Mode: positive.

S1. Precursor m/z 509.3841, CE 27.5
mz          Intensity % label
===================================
509.3842    100         C30H53O6+ (precursor)
133.1014    57          C10H13+
109.1016    53          C8H13+
253.1436    48          C14H21O4+
67.0551     42          C5H7+
81.0706     42          C6H9+
151.1118    35          C10H15O+
105.0703    32          C8H9+
57.0708     31          C4H9+
91.0549     23          C7H7+
ID: Ion formula C30H53O6+; adduct and structure open.

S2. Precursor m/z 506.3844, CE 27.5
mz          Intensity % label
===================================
95.0861     100         C7H11+
107.0860    91          C8H11+
93.0705     78          C7H9+
105.0704    75          C8H9+
119.0857    71          C9H11+
81.0706     69          C6H9+
109.1016    62          C8H13+
145.1012    56          C11H13+
133.1013    49          C10H13+
67.0551     46          C5H7+
ID: Ion C30H52NO5+, likely [M+NH4]+ of C30H48O5; structure open.

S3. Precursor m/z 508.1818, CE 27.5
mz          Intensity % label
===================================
177.0547    100         C10H9O3+
152.0707    74          C8H10NO2+
508.1815    65          C24H30NO11+ (precursor)
145.0285    53          C9H5O2+
170.0813    49          C8H12NO3+
106.0656    39          C7H8N+
124.0760    28          C7H10NO+
134.0602    26          C8H8NO+
490.1706    24          C24H28NO10+ loss of H2O
117.0338    19          C8H5O+
ID: Ion formula C24H30NO11+; adduct and structure open.

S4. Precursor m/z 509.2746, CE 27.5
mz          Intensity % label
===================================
509.2745    100         C27H41O9+ (precursor)
67.0551     69          C5H7+
79.0549     62          C6H7+
93.0705     58          C7H9+
81.0706     48          C6H9+
91.0548     44          C7H7+
55.0551     41          C4H7+
163.1117    40          C11H15O+
55.0187     36          C3H3O+
83.0498     35          C5H7O+
ID: Ion formula C27H41O9+; adduct and structure open.

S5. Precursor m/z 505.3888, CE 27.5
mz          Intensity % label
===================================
81.0342     100         C5H5O+
505.3886    91          C31H53O5+ (precursor)
57.0708     45          C4H9+
193.1225    43          C12H17O2+
67.0551     33          C5H7+
71.0863     31          C5H11+
83.0862     31          C6H11+
81.0706     29          C6H9+
95.0861     29          C7H11+
95.0497     25          C6H7O+
ID: Ion formula C31H53O5+; adduct and structure open.

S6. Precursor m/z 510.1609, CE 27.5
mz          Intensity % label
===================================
124.0396    100         C6H6NO2+
268.0816    67          C12H14NO6+
147.0441    41          C9H7O2+
189.0547    41          C11H9O3+
106.0291    40          C6H4NO+
119.0495    30          C8H7O+
250.0711    27          C12H12NO5+
91.0548     24          C7H7+
207.0653    19          C11H11O4+
175.0390    18          C10H7O3+
ID: Ion formula C23H28NO12+; adduct and structure open.

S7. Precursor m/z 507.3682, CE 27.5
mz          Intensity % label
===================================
95.0862     100         C7H11+
81.0706     79          C6H9+
107.0859    76          C8H11+
105.0703    70          C8H9+
133.1013    67          C10H13+
489.3574    65          C30H49O5+ loss of H2O
93.0705     65          C7H9+
119.0858    62          C9H11+
147.1171    55          C11H15+
67.0551     48          C5H7+
ID: Ion formula C30H51O6+; adduct and structure open.

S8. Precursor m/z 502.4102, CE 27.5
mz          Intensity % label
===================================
229.1435    100         C12H21O4+
313.2737    99          C19H37O3+
109.1016    75          C8H13+
67.0551     75          C5H7+
467.3734    62          C28H51O5+ loss of H2O + NH3
57.0708     28          C4H9+
95.0861     20          C7H11+
81.0705     20          C6H9+
71.0863     19          C5H11+
173.1174    18          C9H17O3+
ID: Ion formula probably C28H56NO6+.

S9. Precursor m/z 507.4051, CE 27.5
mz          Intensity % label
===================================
507.4051    100         C31H55O5+ (precursor)
81.0706     50          C6H9+
67.0551     39          C5H7+
57.0708     33          C4H9+
95.0862     28          C7H11+
93.0705     24          C7H9+
71.0863     22          C5H11+
79.0549     17          C6H7+
83.0862     17          C6H11+
69.0707     16          C5H9+
ID: Ion formula probably C31H55O5+.

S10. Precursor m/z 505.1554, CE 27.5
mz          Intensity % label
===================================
89.0603     100         C4H9O2+
97.0289     32          C5H5O2+
209.0445    24          C10H9O5+
191.0338    24          C10H7O4+
163.0391    20          C9H7O3+
85.0291     19          C4H5O2+
135.0654    19          C5H11O4+
71.0499     18          C4H7O+
135.0442    14          C8H7O2+
127.0393    14          C6H7O3+
ID: Ion formula C21H29O14+; adduct and structure open.

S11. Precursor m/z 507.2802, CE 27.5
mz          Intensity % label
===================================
177.1639    100         C13H21+
121.1015    39          C9H13+
213.1851    39          C13H25O2+
85.0291     22          C4H5O2+
95.0861     22          C7H11+
107.0860    22          C8H11+
195.1745    20          C13H23O+
97.0290     15          C5H5O2+
99.0810     13          C6H11O+
73.0292     11          C3H5O2+
ID: Ion formula C24H43O11+; adduct and structure open.

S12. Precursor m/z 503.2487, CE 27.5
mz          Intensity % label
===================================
133.1013    100         C10H13+
191.1431    56          C13H19O+
137.0962    53          C9H13O+
209.1536    35          C13H21O2+
107.0860    14          C8H11+
149.1326    12          C11H17+
135.0805    10          C9H11O+
121.1014    9           C9H13+
173.1328    6           C13H17+
109.0652    5           C7H9O+
ID: Ion formula C24H39O11+; adduct and structure open. Class: Fatty Acyls.

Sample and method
Study organism: Gardenia jasminoides
Mass spectrometer: Q Exactive
Title: Reference metabolome of Gardenia jasminoides, several tissues, redundant spectra removed
